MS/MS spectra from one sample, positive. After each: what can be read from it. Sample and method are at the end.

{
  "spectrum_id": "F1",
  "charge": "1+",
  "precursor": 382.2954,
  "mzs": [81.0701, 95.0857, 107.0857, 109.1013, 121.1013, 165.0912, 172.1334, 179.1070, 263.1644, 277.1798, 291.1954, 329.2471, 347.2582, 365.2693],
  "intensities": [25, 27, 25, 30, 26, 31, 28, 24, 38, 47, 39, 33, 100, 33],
  "label": ["C6H9+", "C7H11+", "C8H11+", "C8H13+", "C9H13+", "C10H13O2+", "C9H18NO2+", "C11H15O2+", "", "", "", "C22H33O2+ (2 H2O + NH3 lost)", "C22H35O3+ (H2O + NH3 lost)", "C22H37O4+ (NH3 lost)"]
}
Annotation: Composition C22H40NO4+; not identified further. Elutes at 596 s.

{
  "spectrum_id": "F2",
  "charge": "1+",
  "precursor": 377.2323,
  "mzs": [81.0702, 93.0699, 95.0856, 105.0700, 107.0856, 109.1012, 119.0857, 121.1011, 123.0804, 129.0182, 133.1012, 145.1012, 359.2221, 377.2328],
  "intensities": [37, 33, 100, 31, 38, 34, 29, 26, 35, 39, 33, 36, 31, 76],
  "label": ["C6H9+", "C7H9+", "C7H11+", "C8H9+", "C8H11+", "C8H13+", "C9H11+", "C9H13+", "C8H11O+", "C5H5O4+", "C10H13+", "C11H13+", "C22H31O4+ (H2O lost)", "precursor"]
}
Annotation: Composition C22H33O5+; not identified further. Elutes at 596 s.

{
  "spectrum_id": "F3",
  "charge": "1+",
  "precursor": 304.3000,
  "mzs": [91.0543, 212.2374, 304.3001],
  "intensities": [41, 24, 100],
  "label": ["C7H7+", "C14H30N+ (C7H8 lost)", "precursor"]
}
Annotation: Benzododecinium, CCCCCCCCCCCC[N+](C)(C)Cc1ccccc1 or a close isomer (C21H38N, [M]+). Likely class: Benzene and substituted derivatives. Elutes at 597 s.
Ranked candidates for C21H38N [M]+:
Benzododecinium, CCCCCCCCCCCC[N+](C)(C)Cc1ccccc1 97%
something else 3%

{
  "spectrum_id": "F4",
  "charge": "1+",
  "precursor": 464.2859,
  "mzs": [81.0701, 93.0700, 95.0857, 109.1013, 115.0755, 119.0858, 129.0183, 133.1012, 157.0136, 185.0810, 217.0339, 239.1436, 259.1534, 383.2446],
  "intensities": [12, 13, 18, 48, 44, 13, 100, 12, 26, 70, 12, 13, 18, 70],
  "label": ["C6H9+", "C7H9+", "C7H11+", "C8H13+", "C6H11O2+", "C9H11+", "C5H5O4+", "C10H13+", "C6H5O5+", "C9H13O4+", "C8H9O7+", "C17H19O+", "C13H23O5+", ""]
}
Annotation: Ion C22H42NO9+, likely [M+NH4]+ of C22H38O9; structure open. Elutes at 598 s.

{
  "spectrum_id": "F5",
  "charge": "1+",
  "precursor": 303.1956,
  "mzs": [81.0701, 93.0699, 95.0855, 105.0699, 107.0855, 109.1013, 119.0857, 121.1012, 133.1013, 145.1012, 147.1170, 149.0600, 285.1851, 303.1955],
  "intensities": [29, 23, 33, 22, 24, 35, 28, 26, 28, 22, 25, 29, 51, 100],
  "label": ["C6H9+", "C7H9+", "C7H11+", "C8H9+", "C8H11+", "C8H13+", "C9H11+", "C9H13+", "C10H13+", "C11H13+", "C11H15+", "C9H9O2+", "C19H25O2+ (H2O lost)", "precursor"]
}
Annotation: Composition C19H27O3+; not identified further. Elutes at 599 s.

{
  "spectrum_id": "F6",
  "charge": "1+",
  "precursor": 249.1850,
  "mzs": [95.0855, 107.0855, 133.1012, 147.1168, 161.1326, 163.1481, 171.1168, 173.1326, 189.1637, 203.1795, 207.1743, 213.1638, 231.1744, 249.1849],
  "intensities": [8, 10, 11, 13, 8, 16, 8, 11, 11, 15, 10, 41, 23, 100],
  "label": ["C7H11+", "C8H11+", "C10H13+", "C11H15+", "C12H17+ (C4H8O2 lost)", "C12H19+ (C4H6O2 lost)", "C13H15+ (C3H10O2 lost)", "C13H17+ (C3H8O2 lost)", "C14H21+ (C2H4O2 lost)", "C15H23+ (CH2O2 lost)", "C14H23O+ (C2H2O lost)", "C16H21+ (2 H2O lost)", "C16H23O+ (H2O lost)", "precursor"]
}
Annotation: Composition C16H25O2+; not identified further. Elutes at 599 s.

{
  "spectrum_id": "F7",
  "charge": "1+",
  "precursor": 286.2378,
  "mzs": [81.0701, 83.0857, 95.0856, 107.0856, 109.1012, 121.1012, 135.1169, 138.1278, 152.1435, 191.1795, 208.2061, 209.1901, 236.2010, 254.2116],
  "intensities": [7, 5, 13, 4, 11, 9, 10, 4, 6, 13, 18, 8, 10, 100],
  "label": ["C6H9+", "C6H11+", "C7H11+", "C8H11+", "C8H13+", "C9H13+", "C10H15+", "C9H16N+", "C10H18N+", "C14H23+ (C2H9NO3 lost)", "C14H26N+ (C2H6O3 lost)", "C14H25O+ (C2H7NO2 lost)", "C15H26NO+ (CH6O2 lost)", "C15H28NO2+ (CH4O lost)"]
}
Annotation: Ion C16H32NO3+, likely [M+H]+ of C16H31NO3; structure open. Elutes at 601 s.

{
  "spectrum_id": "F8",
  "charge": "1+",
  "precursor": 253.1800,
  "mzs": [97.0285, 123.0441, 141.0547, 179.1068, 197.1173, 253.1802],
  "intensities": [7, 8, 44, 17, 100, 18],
  "label": ["C5H5O2+", "C7H7O2+", "C7H9O3+", "C11H15O2+ (C4H10O lost)", "C11H17O3+ (C4H8 lost)", "precursor"]
}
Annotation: Ion C15H25O3+, likely [M+H]+ of C15H24O3; structure open. Elutes at 602 s.
Ranked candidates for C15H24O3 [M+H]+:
5,7-ditert-butyl-8-oxabicyclo[3.2.1]octane-3,6-dione, CC(C)(C)C1C(=O)C2(C(C)(C)C)CC(=O)CC1O2 9%
CC(C)(C)CC(=O)C=CC=CC(=O)OC(C)(C)C (in silico) 4%
something else 87%

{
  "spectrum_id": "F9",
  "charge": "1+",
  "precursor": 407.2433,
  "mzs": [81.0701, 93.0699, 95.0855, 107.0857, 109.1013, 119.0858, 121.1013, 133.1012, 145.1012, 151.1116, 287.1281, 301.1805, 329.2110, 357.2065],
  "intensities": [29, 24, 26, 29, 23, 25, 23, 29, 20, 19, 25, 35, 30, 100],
  "label": ["C6H9+", "C7H9+", "C7H11+", "C8H11+", "C8H13+", "C9H11+", "C9H13+", "C10H13+", "C11H13+", "C10H15O+", "", "C19H25O3+", "C21H29O3+ (C2H6O3 lost)", "C22H29O4+ (CH6O2 lost)"]
}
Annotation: Ion C23H35O6+, likely [M+H]+ of C23H34O6; structure open. Elutes at 602 s.

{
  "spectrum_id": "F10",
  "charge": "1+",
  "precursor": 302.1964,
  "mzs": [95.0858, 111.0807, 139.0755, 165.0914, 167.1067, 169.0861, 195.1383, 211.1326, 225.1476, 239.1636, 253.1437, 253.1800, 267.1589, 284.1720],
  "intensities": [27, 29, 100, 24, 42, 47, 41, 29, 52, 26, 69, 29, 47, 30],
  "label": ["C7H11+", "C7H11O+", "C8H11O2+", "C10H13O2+", "C10H15O2+", "C9H13O3+", "C12H19O2+", "C12H19O3+ (C3H9NO2 lost)", "", "C14H23O3+ (CH5NO2 lost)", "C14H21O4+ (CH7NO lost)", "", "C15H23O4+ (H2O + NH3 lost)", ""]
}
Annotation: Ion C15H28NO5+, likely [M+NH4]+ of C15H24O5; structure open. Elutes at 604 s.

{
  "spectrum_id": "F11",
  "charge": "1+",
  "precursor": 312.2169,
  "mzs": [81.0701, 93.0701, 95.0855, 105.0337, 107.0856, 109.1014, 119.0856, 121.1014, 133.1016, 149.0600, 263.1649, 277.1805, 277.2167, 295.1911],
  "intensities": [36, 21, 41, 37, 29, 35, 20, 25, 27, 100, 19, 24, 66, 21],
  "label": ["C6H9+", "C7H9+", "C7H11+", "C7H5O+", "C8H11+", "C8H13+", "C9H11+", "C9H13+", "C10H13+", "C9H9O2+", "C16H23O3+ (CH7NO lost)", "C17H25O3+ (H2O + NH3 lost)", "", "C17H27O4+ (NH3 lost)"]
}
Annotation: Ion C17H30NO4+, likely [M+NH4]+ of C17H26O4; structure open. Elutes at 605 s.

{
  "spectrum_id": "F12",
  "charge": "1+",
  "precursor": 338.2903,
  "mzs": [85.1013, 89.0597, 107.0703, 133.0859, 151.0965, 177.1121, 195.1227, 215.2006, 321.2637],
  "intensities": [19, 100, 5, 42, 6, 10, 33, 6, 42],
  "label": ["C6H13+", "", "C4H11O3+", "", "C6H15O4+", "", "C8H19O5+", "", "C17H37O5+ (NH3 lost)"]
}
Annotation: Ion C17H40NO5+, likely [M+NH4]+ of C17H36O5; structure open. Likely class: Organooxygen compounds. Elutes at 607 s.
Ranked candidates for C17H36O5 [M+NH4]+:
2-[2-[2-(2-nonoxyethoxy)ethoxy]ethoxy]ethanol, CCCCCCCCCOCCOCCOCCOCCO 34%
2-[2-[2-[2-(7-methyloctoxy)ethoxy]ethoxy]ethoxy]ethanol, CC(C)CCCCCCOCCOCCOCCOCCO 6%
something else 60%

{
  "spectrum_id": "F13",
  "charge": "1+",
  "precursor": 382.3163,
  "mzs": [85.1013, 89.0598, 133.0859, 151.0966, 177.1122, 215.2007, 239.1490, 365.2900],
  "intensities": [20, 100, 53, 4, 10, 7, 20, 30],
  "label": ["C6H13+", "C4H9O2+", "C6H13O3+", "C6H15O4+", "C8H17O4+", "", "C10H23O6+", "C19H41O6+ (NH3 lost)"]
}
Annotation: Ion C19H44NO6+, likely [M+NH4]+ of C19H40O6; structure open. Elutes at 607 s.
Ranked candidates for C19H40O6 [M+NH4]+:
3,6,9,12,15-Pentaoxatetracosan-1-ol, CCCCCCCCCOCCOCCOCCOCCOCCO 30%
CC(C)CCCCCCOCCOCCOCCOCCOCCO 5%
CCCCCC(C)CCOCCOCCOCCOCCOCCO 3%
something else 62%

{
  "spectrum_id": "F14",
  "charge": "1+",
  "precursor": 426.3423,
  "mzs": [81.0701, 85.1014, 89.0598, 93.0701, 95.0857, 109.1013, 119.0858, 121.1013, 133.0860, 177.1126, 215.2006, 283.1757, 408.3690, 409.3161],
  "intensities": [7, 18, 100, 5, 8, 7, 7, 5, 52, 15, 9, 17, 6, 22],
  "label": ["C6H9+", "C6H13+", "C4H9O2+", "C7H9+", "C7H11+", "C8H13+", "C9H11+", "C9H13+", "C6H13O3+", "C8H17O4+", "C13H27O2+", "C12H27O7+", "", "C21H45O7+ (NH3 lost)"]
}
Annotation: Ion C21H48NO7+, likely [M+NH4]+ of C21H44O7; structure open. Elutes at 607 s.
Ranked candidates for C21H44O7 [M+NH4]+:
CCCCCCCCCOCCOCCOCCOCCOCCOCCO 49%
something else 51%

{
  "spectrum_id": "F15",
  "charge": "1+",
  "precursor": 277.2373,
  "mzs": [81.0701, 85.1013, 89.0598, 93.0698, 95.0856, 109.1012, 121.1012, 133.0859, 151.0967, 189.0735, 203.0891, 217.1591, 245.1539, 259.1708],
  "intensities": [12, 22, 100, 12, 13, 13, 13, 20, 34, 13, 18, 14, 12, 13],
  "label": ["C6H9+", "C6H13+", "", "C7H9+", "C7H11+", "C8H13+", "C9H13+", "", "C6H15O4+", "", "", "", "", ""]
}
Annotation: Ion C15H33O4+, likely [M+H]+ of C15H32O4; structure open. Elutes at 608 s.
Ranked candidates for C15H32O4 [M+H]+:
2-[2-(2-nonoxyethoxy)ethoxy]ethanol, CCCCCCCCCOCCOCCOCCO 16%
something else 84%

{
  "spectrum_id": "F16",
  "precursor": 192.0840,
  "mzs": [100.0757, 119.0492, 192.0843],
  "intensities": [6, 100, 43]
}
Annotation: No confident match or formula. Elutes at 608 s.

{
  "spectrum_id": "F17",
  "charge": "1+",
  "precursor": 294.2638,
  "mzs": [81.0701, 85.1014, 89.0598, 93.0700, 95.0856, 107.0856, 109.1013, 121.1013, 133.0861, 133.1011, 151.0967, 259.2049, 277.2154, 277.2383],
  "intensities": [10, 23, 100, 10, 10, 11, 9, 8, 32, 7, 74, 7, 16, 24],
  "label": ["C6H9+", "C6H13+", "", "C7H9+", "C7H11+", "C8H11+", "C8H13+", "C9H13+", "", "C10H13+", "C6H15O4+", "", "", "C15H33O4+ (NH3 lost)"]
}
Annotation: Ion C15H36NO4+, likely [M+NH4]+ of C15H32O4; structure open. Elutes at 608 s.
Ranked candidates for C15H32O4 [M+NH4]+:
2-[2-(2-nonoxyethoxy)ethoxy]ethanol, CCCCCCCCCOCCOCCOCCO 45%
2-[2-[2-(7-methyloctoxy)ethoxy]ethoxy]ethanol, CC(C)CCCCCCOCCOCCOCCO 4%
something else 51%

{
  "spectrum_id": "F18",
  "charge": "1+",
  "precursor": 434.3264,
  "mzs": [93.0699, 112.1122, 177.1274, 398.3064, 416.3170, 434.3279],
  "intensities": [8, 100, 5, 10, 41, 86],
  "label": ["C7H9+", "C7H14N+", "C12H17O+", "C26H40NO2+ (2 H2O lost)", "C26H42NO3+ (H2O lost)", "precursor"]
}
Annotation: Composition C26H44NO4+; not identified further. Likely class: Steroids and steroid derivatives. Elutes at 609 s.

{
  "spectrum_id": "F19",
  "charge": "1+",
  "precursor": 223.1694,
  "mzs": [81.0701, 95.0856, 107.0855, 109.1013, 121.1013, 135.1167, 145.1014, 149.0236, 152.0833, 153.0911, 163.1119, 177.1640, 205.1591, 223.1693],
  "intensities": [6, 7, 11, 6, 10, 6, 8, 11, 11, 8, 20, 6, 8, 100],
  "label": ["C6H9+", "C7H11+", "C8H11+", "C8H13+", "C9H13+", "C10H15+ (C4H8O2 lost)", "C11H13+ (C3H10O2 lost)", "", "C9H12O2+•", "C9H13O2+ (C5H10 lost)", "C11H15O+ (C3H8O lost)", "C13H21+ (CH2O2 lost)", "C14H21O+ (H2O lost)", "precursor"]
}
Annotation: Ion C14H23O2+, likely [M+H]+ of C14H22O2; structure open. Elutes at 610 s.

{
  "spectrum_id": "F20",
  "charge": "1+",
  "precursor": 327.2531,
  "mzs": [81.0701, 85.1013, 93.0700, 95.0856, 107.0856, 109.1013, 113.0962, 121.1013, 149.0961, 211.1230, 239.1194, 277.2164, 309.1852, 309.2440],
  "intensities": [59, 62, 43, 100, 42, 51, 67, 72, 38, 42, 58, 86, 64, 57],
  "label": ["C6H9+", "C6H13+", "C7H9+", "C7H11+", "C8H11+", "C8H13+", "C7H13O+", "C9H13+", "C10H13O+", "", "", "C18H29O2+ (CH6O2 lost)", "", ""]
}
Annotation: Ion C19H35O4+, likely [M+H]+ of C19H34O4; structure open. Elutes at 611 s.

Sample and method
Source given for the study: environmental samples
Instrument: Q Exactive
Study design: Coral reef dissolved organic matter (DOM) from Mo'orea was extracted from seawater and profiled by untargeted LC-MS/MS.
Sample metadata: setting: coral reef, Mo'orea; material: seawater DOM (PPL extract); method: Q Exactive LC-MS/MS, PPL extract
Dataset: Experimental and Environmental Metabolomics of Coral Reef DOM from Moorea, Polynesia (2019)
